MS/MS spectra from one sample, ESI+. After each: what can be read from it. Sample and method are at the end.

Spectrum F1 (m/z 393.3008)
79.0546 (51) "C6H7+"
81.0702 (86) "C6H9+"
83.0858 (35)
85.0651 (195) "C5H9O+"
91.0543 (32)
93.0701 (75) "C7H9+"
95.0857 (82) "C7H11+"
97.0650 (46) "C6H9O+"
105.0700 (38)
107.0857 (87) "C8H11+"
109.0650 (116) "C7H9O+"
109.1014 (39)
119.0859 (42) "C9H11+"
121.1014 (53) "C9H13+"
123.0806 (64) "C8H11O+"
133.1015 (32)
135.0807 (303) "C9H11O+"
135.1169 (80) "C10H15+"
145.1015 (38)
149.0966 (52) "C10H13O+"
165.1277 (31)
177.1278 (159) "C12H17O+"
191.1431 (38)
263.2008 (369) "C17H27O2+"
307.2271 (30)
329.2480 (47) "C22H33O2+ loss of C2H8O2"
347.2584 (40)
375.2903 (999) "C24H39O3+ loss of H2O"
Annotation: Ion formula probably C24H41O4+. It comes off at 14.0 min.

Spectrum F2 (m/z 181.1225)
79.0546 (41) "C6H7+"
81.0700 (37)
83.0494 (294) "C5H7O+ loss of C6H10O"
93.0700 (64) "C7H9+ loss of C4H8O2"
95.0494 (118) "C6H7O+ loss of C5H10O"
97.0650 (155) "C6H9O+ loss of C5H8O"
105.0702 (39)
107.0857 (95) "C8H11+ loss of C3H6O2"
116.9721 (158)
119.0856 (36)
121.1014 (130) "C9H13+ loss of C2H4O2"
123.0806 (100) "C8H11O+ loss of C3H6O"
125.0599 (523) "C7H9O2+ loss of C4H8"
135.1171 (85) "C10H15+ loss of CH2O2"
139.9882 (48)
145.1015 (109) "C11H13+ loss of 2 H2O"
163.1121 (999) "C11H15O+ loss of H2O"
181.1225 (419) "precursor"
Annotation: Likely formula C11H16O2 ([M+H]+, ion C11H17O2+). It comes off at 14.1 min.
Candidates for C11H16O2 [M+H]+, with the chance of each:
- 10% 3-methyl-1-(7-oxabicyclo[2.2.1]heptan-2-yl)but-2-en-1-one, CC(C)=CC(=O)C1CC2CCC1O2
- 6% 2,2-dimethyl-5,6,7,8-tetrahydro-3H-chromen-4-one, CC1(C)CC(=O)C2=C(CCCC2)O1
- 3% CC(C)=CC(=O)CC1CCCC1=O (in silico)
- 81% none of these

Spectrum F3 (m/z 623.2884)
79.0546 (13)
81.0701 (26) "C6H9+"
93.0702 (15) "C7H9+"
95.0859 (17) "C7H11+"
107.0858 (14)
429.2096 (22)
433.2441 (12)
444.2337 (27) "C32H30NO+"
458.2520 (21)
459.2130 (22)
461.2451 (25) "C28H33N2O4+"
472.2297 (29) "C33H30NO2+"
473.2417 (20) "C24H33N4O6+"
475.2165 (15) "C35H27N2+"
476.2216 (16) "C32H30NO3+"
477.2273 (17)
485.2356 (43) "C32H29N4O+"
487.2511 (33) "C32H31N4O+"
489.2295 (13)
503.2484 (19)
517.2598 (24)
519.2403 (23) "C32H31N4O3+"
531.2409 (23) "C33H31N4O3+ loss of C3H8O3"
545.2560 (369) "C34H33N4O3+ loss of C2H6O3"
563.2675 (265) "C34H35N4O4+ loss of C2H4O2"
591.2626 (19) "C35H35N4O5+ loss of CH4O"
605.2811 (74)
623.2889 (999) "precursor"
Annotation: Likely formula C36H38N4O6 ([M+H]+, ion C36H39N4O6+). Likely class: Tetrapyrroles and derivatives. It comes off at 14.1 min.
Candidates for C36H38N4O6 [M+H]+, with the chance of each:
- 10% C=Cc1c(C)c2cc3nc(cc4nc(cc5[nH]c(cc1[nH]2)c(C)c5CCC(=O)O)C(CCC(=O)O)=C4C)C(C)=C3C(C)OC(C)=O
- 5% C=Cc1c(C)c2cc3nc(cc4nc(cc5[nH]c(cc1[nH]2)c(C)c5C(C)OC(C)=O)C(C)=C4CCC(=O)O)C(CCC(=O)O)=C3C
- 85% none of these

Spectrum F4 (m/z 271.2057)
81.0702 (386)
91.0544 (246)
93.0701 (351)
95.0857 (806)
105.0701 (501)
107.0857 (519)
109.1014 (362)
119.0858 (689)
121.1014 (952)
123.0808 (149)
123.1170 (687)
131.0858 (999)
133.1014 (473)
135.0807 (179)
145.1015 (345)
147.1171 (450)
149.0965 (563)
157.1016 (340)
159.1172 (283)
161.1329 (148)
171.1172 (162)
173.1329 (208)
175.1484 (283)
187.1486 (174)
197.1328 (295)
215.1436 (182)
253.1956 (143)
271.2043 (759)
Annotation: Not annotated. It comes off at 14.1 min.

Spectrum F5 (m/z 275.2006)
79.0545 (109) "C6H7+"
81.0702 (120) "C6H9+"
83.0857 (58) "C6H11+"
91.0544 (206) "C7H7+"
93.0701 (132) "C7H9+"
95.0858 (95) "C7H11+"
97.0651 (35) "C6H9O+"
105.0701 (366) "C8H9+"
107.0857 (115) "C8H11+"
109.1014 (60) "C8H13+"
117.0700 (75) "C9H9+"
119.0857 (280) "C9H11+"
121.1014 (80) "C9H13+"
131.0857 (112) "C10H11+"
133.1014 (313) "C10H13+"
135.0807 (45) "C9H11O+"
135.1171 (46) "C10H15+"
145.1014 (129) "C11H13+"
147.1171 (186) "C11H15+"
149.0963 (80) "C10H13O+"
157.1019 (37) "C12H13+"
159.1172 (106) "C12H15+"
161.1328 (67) "C12H17+"
163.1122 (56) "C11H15O+"
173.1333 (59) "C13H17+"
239.1796 (67) "C18H23+ loss of 2 H2O"
257.1903 (101) "C18H25O+ loss of H2O"
275.2007 (999) "precursor"
Annotation: Ion formula C18H27O2+; adduct and structure open. It comes off at 14.1 min.

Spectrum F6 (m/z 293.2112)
79.0545 (425) "C6H7+"
81.0702 (450) "C6H9+"
83.0858 (206) "C6H11+"
91.0544 (259) "C7H7+"
93.0701 (324) "C7H9+"
95.0494 (254) "C6H7O+"
95.0857 (324) "C7H11+"
97.0650 (202) "C6H9O+"
97.1013 (218) "C7H13+"
105.0701 (347) "C8H9+"
107.0493 (149) "C7H7O+"
107.0857 (688) "C8H11+"
109.0650 (150) "C7H9O+"
109.1014 (194) "C8H13+"
119.0858 (270) "C9H11+"
121.1015 (238) "C9H13+"
125.0964 (203) "C8H13O+"
131.0858 (157) "C10H11+"
133.1014 (277) "C10H13+"
135.1170 (119) "C10H15+"
145.1015 (201) "C11H13+"
147.1172 (200) "C11H15+"
149.0964 (320) "C10H13O+"
159.1169 (162) "C12H15+"
163.1119 (147) "C11H15O+"
257.1904 (160) "C18H25O+ loss of 2 H2O"
275.2007 (999) "C18H27O2+ loss of H2O"
293.2102 (482) "precursor"
Annotation: Ion formula C18H29O3+; adduct and structure open. Likely class: Fatty Acyls. It comes off at 14.2 min.

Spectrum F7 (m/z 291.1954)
79.0546 (376) "C6H7+"
81.0702 (429) "C6H9+"
83.0857 (152)
91.0545 (246) "C7H7+"
93.0702 (439) "C7H9+"
95.0494 (188) "C6H7O+"
95.0857 (222) "C7H11+"
105.0701 (213) "C8H9+"
107.0494 (107) "C7H7O+"
107.0856 (306) "C8H11+"
109.0650 (277) "C7H9O+"
109.1013 (113) "C8H13+"
117.0700 (202) "C9H9+"
119.0857 (320) "C9H11+"
121.0651 (129) "C8H9O+"
121.1013 (220) "C9H13+"
123.0805 (108) "C8H11O+"
129.0703 (123) "C10H9+"
131.0858 (213) "C10H11+"
133.1011 (136) "C10H13+"
135.0807 (356) "C9H11O+"
135.1171 (182) "C10H15+"
145.1017 (205) "C11H13+"
147.0804 (186) "C10H11O+"
149.0967 (134) "C10H13O+"
249.1493 (104)
273.1857 (330) "C18H25O2+ loss of H2O"
291.1959 (999) "precursor"
Annotation: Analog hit: 8-[3-oxo-2-[(E)-pent-2-enyl]cyclopenten-1-yl]octanoic acid | CCC=CCC1=C(CCCCCCCC(=O)O)CCC1=O | [M+H]+ | delta -2.0157 | -H2. Ion C18H27O3+, neutral C18H26O3. Reads as two fewer hydrogens (one more ring or double bond). Treat the relationship as a lead only. It comes off at 14.2 min.

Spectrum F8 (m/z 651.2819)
79.0545 (44) "C6H7+"
81.0702 (65) "C6H9+"
93.0700 (51) "C7H9+"
95.0857 (45) "C7H11+"
105.0700 (45) "C8H9+"
107.0858 (52) "C8H11+"
109.1014 (31) "C8H13+"
119.0858 (33) "C9H11+"
131.0856 (36) "C10H11+"
135.1169 (36) "C10H15+"
419.2243 (35) "C28H27N4+"
463.2143 (45)
490.2005 (64)
491.2060 (126) "C29H31O7+"
499.2130 (51)
503.2076 (78)
517.2225 (63)
529.2235 (35)
535.2335 (48) "C32H31N4O4+"
545.2187 (167) "C33H29N4O4+"
547.2709 (34)
563.2255 (87)
573.2405 (38) "C36H33N2O5+ loss of CH6N2O2"
591.2620 (494) "C35H35N4O5+ loss of C2H4O2"
605.2413 (215) "C35H33N4O6+ loss of C2H6O"
609.2731 (37) "C35H37N4O6+ loss of C2H2O"
633.2764 (33)
651.2828 (999) "precursor"
Annotation: Likely formula C37H38N4O7 ([M+H]+, ion C37H39N4O7+). Likely class: Tetrapyrroles and derivatives. It comes off at 14.3 min.

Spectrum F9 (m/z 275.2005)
79.0545 (118) "C6H7+"
81.0701 (131) "C6H9+"
83.0857 (43) "C6H11+"
91.0543 (222) "C7H7+"
93.0701 (135) "C7H9+"
95.0491 (39) "C6H7O+"
95.0857 (116) "C7H11+"
97.0651 (39) "C6H9O+"
105.0700 (384) "C8H9+"
107.0856 (122) "C8H11+"
109.1014 (56) "C8H13+"
117.0701 (81) "C9H9+"
119.0857 (264) "C9H11+"
121.1012 (69) "C9H13+"
131.0857 (97) "C10H11+"
133.1013 (290) "C10H13+"
135.0808 (40) "C9H11O+"
135.1171 (43) "C10H15+"
145.1014 (150) "C11H13+"
147.1170 (218) "C11H15+"
149.0964 (75) "C10H13O+"
159.1169 (103) "C12H15+"
161.1328 (60) "C12H17+"
163.1123 (51) "C11H15O+"
173.1322 (41) "C13H17+"
239.1797 (50) "C18H23+ loss of 2 H2O"
257.1900 (116) "C18H25O+ loss of H2O"
275.2005 (999) "precursor"
Annotation: Ion formula C18H27O2+; adduct and structure open. Likely class: Fatty Acyls. It comes off at 14.3 min.

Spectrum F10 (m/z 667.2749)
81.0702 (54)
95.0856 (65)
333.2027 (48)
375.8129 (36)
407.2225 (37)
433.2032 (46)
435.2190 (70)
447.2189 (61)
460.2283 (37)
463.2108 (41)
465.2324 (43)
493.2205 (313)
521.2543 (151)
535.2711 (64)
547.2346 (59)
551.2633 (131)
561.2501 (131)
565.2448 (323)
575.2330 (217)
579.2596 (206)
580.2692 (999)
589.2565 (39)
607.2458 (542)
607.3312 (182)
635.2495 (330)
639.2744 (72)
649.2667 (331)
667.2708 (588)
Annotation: Not annotated. It comes off at 14.4 min.

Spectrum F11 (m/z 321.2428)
79.0546 (295) "C6H7+"
81.0702 (450) "C6H9+"
83.0858 (369) "C6H11+"
91.0544 (224) "C7H7+"
93.0700 (337) "C7H9+"
95.0493 (238) "C6H7O+"
95.0856 (263) "C7H11+"
97.0649 (127) "C6H9O+"
97.1014 (154) "C7H13+"
105.0701 (248) "C8H9+"
107.0494 (153) "C7H7O+"
107.0856 (372) "C8H11+"
109.1014 (191) "C8H13+"
119.0857 (275) "C9H11+"
121.1013 (224) "C9H13+"
123.0806 (107) "C8H11O+"
125.0962 (168) "C8H13O+"
131.0859 (186) "C10H11+"
133.1013 (264) "C10H13+"
135.1168 (121) "C10H15+"
145.1013 (246) "C11H13+"
147.1169 (151) "C11H15+"
149.0964 (285) "C10H13O+"
159.1166 (144) "C12H15+"
163.1122 (240) "C11H15O+"
257.1904 (177) "C18H25O+ loss of C2H8O2"
275.2007 (999) "C18H27O2+ loss of C2H6O"
321.2423 (348) "precursor"
Annotation: Ion formula C20H33O3+; adduct and structure open. It comes off at 14.4 min.

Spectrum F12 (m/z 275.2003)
79.0545 (161) "C6H7+"
81.0702 (167) "C6H9+"
83.0859 (56) "C6H11+"
91.0543 (262) "C7H7+"
93.0701 (160) "C7H9+"
95.0858 (120) "C7H11+"
97.0650 (32) "C6H9O+"
105.0703 (415) "C8H9+"
107.0857 (201) "C8H11+"
109.1013 (46) "C8H13+"
111.0808 (30) "C7H11O+"
119.0856 (304) "C9H11+"
121.1012 (62) "C9H13+"
123.0800 (36) "C8H11O+"
131.0859 (130) "C10H11+"
133.1014 (401) "C10H13+"
135.1171 (49) "C10H15+"
145.1013 (58) "C11H13+"
147.1167 (228) "C11H15+"
149.0967 (61) "C10H13O+"
159.1171 (130) "C12H15+"
161.1333 (45) "C12H17+"
163.1123 (112) "C11H15O+"
173.1338 (54)
183.1167 (30)
239.1809 (42) "C18H23+ loss of 2 H2O"
257.1904 (116) "C18H25O+ loss of H2O"
275.1995 (999) "precursor"
Annotation: Ion formula C18H27O2+; adduct and structure open. Likely class: Fatty Acyls. It comes off at 14.4 min.

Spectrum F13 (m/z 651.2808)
415.1947 (47)
429.2131 (55) "C22H29N4O5+"
443.1839 (34)
443.2275 (36)
444.1964 (38)
457.2060 (48)
458.2120 (45) "C32H28NO2+"
459.2210 (41)
471.2225 (78) "C24H31N4O6+"
472.2331 (41)
473.1985 (36)
485.1971 (31)
486.2057 (48)
487.2138 (246)
499.2143 (114)
501.2323 (38)
517.2187 (43)
527.2070 (31)
545.2253 (78)
573.2508 (999) "C35H33N4O4+ loss of C2H6O3"
601.2458 (125) "C36H33N4O5+ loss of CH6O2"
633.2717 (585) "C37H37N4O6+ loss of H2O"
Annotation: Likely formula C37H38N4O7 ([M+H]+, ion C37H39N4O7+). Likely class: Tetrapyrroles and derivatives. It comes off at 14.4 min.

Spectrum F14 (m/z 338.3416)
71.0860 (139) "C5H11+"
79.0546 (105) "C6H7+"
81.0703 (291) "C6H9+"
83.0857 (585) "C6H11+"
85.1014 (101) "C6H13+"
86.0599 (54) "C4H8NO+"
93.0700 (123) "C7H9+"
95.0746 (56)
95.0855 (368) "C7H11+"
97.0649 (109) "C6H9O+"
97.1013 (484) "C7H13+"
100.0759 (82) "C5H10NO+"
107.0856 (113) "C8H11+"
109.1014 (270) "C8H13+"
111.0804 (121) "C7H11O+"
111.1168 (102) "C8H15+"
114.0913 (121) "C6H12NO+"
121.1014 (300) "C9H13+"
123.1171 (102) "C9H15+"
135.1174 (280) "C10H15+"
142.1229 (93) "C8H16NO+"
149.1325 (95) "C11H17+"
255.9255 (61)
303.3047 (493) "C22H39+ loss of H2O + NH3"
321.3155 (370) "C22H41O+ loss of NH3"
338.3423 (999) "precursor"
Annotation: Lipid FA 22:1 amide (C22H43NO, [M+H]+); chains and positions are not fixed. It comes off at 14.5 min.

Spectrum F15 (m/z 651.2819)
415.1941 (38)
429.2144 (40) "C22H29N4O5+"
444.1877 (35)
457.2045 (42)
458.2114 (37)
459.2235 (31)
471.2242 (39)
473.1891 (34)
486.2047 (31)
487.2138 (154)
499.2144 (71)
517.2194 (31)
545.2263 (39)
573.2510 (999) "C35H33N4O4+ loss of C2H6O3"
601.2459 (134) "C36H33N4O5+ loss of CH6O2"
633.2720 (839) "C37H37N4O6+ loss of H2O"
Annotation: Likely formula C37H38N4O7 ([M+H]+, ion C37H39N4O7+). It comes off at 14.5 min.

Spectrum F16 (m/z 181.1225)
83.0494 (303) "C5H7O+ loss of C6H10O"
95.0492 (92) "C6H7O+ loss of C5H10O"
97.0651 (135) "C6H9O+ loss of C5H8O"
107.0856 (96) "C8H11+ loss of C3H6O2"
121.1013 (148) "C9H13+ loss of C2H4O2"
123.0808 (122) "C8H11O+ loss of C3H6O"
125.0600 (491) "C7H9O2+ loss of C4H8"
135.1170 (38)
145.1014 (92) "C11H13+ loss of 2 H2O"
163.1121 (999) "C11H15O+ loss of H2O"
181.1224 (415) "precursor"
Annotation: Ion formula C11H17O2+; adduct and structure open. It comes off at 14.6 min.

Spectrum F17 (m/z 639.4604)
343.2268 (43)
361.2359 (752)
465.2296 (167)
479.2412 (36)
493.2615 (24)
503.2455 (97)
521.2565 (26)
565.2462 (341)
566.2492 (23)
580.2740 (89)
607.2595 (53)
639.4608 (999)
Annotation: Unknown. It comes off at 14.8 min.

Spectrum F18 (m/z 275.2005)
79.0545 (177) "C6H7+"
81.0703 (202) "C6H9+"
91.0544 (367) "C7H7+"
93.0700 (106) "C7H9+"
95.0858 (188) "C7H11+"
105.0700 (478) "C8H9+"
107.0496 (80) "C7H7O+"
107.0855 (174) "C8H11+"
117.0699 (60) "C9H9+"
119.0857 (314) "C9H11+"
121.1015 (72) "C9H13+"
131.0861 (94) "C10H11+"
133.1014 (401) "C10H13+"
137.0969 (45) "C9H13O+"
145.1018 (95) "C11H13+"
147.1171 (346) "C11H15+"
149.0959 (72) "C10H13O+"
159.1177 (59) "C12H15+"
185.8483 (45)
257.1904 (80) "C18H25O+ loss of H2O"
275.2012 (999) "precursor"
Annotation: Ion formula C18H27O2+; adduct and structure open. Likely class: Fatty Acyls. It comes off at 14.8 min.

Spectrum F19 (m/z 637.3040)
407.2222 (51)
421.2387 (56)
429.2088 (46) "C29H25N4+"
443.2258 (31)
444.2341 (34)
457.2454 (51) "C24H33N4O5+"
458.2527 (54)
459.2166 (73)
472.2276 (45) "C33H30NO2+"
473.2353 (158) "C31H29N4O+"
476.2202 (33)
485.2373 (94)
503.2460 (63) "C32H31N4O2+"
515.2467 (37)
531.2307 (59) "C34H31N2O4+"
559.2720 (894) "C35H35N4O3+ loss of C2H6O3"
587.2676 (141) "C36H35N4O4+ loss of CH6O2"
619.2931 (999) "C37H39N4O5+ loss of H2O"
637.3018 (282) "precursor"
Annotation: Likely formula C37H40N4O6 ([M+H]+, ion C37H41N4O6+). Likely class: Tetrapyrroles and derivatives. It comes off at 14.9 min.

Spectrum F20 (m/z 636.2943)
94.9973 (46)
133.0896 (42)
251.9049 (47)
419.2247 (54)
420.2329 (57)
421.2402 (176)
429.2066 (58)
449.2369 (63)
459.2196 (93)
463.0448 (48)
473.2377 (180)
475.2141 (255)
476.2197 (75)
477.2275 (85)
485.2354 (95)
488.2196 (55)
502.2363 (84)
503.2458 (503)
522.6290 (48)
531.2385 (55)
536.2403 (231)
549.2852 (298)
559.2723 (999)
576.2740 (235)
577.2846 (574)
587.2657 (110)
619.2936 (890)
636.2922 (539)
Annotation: Unassigned. It comes off at 15.0 min.

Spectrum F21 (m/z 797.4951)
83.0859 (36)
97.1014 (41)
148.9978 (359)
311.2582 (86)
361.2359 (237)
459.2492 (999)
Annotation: Not annotated. It comes off at 15.0 min.

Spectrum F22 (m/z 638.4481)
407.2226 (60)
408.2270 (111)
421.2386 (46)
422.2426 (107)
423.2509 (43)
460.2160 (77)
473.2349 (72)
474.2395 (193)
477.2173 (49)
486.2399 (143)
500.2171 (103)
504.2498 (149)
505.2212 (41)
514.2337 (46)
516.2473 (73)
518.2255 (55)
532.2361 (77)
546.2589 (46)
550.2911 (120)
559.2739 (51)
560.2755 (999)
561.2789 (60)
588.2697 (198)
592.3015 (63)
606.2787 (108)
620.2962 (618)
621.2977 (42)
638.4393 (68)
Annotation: No confident match or formula. It comes off at 15.1 min.

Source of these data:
Organism listed for the study: Solanum lycopersicum
Mass spectrometer: Q Exactive
Method: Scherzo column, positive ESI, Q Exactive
Material: soil
Extract: methanol-water (1:1)
Data set: Tomato Endophyte Positive Mode
